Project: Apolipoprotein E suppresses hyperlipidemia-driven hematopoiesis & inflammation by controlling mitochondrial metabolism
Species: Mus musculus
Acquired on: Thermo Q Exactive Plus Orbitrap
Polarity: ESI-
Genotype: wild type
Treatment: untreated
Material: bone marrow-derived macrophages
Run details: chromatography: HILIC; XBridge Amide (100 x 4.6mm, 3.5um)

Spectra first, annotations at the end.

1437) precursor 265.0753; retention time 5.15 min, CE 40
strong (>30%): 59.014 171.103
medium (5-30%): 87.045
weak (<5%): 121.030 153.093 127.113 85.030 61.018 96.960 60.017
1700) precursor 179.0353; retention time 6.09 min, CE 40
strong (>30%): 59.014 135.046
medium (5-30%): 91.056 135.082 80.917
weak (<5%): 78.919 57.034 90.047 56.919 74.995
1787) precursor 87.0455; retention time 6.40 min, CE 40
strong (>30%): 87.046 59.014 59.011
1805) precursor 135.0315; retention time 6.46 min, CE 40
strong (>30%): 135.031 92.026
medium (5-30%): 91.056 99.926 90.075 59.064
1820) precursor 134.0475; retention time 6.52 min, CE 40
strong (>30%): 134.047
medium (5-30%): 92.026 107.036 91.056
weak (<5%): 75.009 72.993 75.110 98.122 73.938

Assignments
1437 (265.0753): Fragment formulas: 171.103 C9H15O3-, 87.045 C4H7O2-, 59.014 C2H3O2-. Formula C10H18O6S ([M-H]-), rings plus double bonds: 2. No structure assigned.
1700 (179.0353): Ion C9H7O4-, likely [M-H]- of C9H8O4; structure open.
Possible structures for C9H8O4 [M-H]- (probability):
  Aspirin, CC(=O)Oc1ccccc1C(=O)O: 0.50
  Phenylmalonic acid, O=C(O)C(C(=O)O)c1ccccc1: 0.22
  4-acetoxybenzoic acid, CC(=O)Oc1ccc(C(=O)O)cc1: 0.04
  not listed: 0.24
1787 (87.0455): Ion formula C4H7O2-; adduct and structure open. Possibly formed in the source. Confidence 0.95.
1805 (135.0315): Ion formula C5H3N4O-; adduct and structure open.
1820 (134.0475): Ion formula C5H4N5-; adduct and structure open.
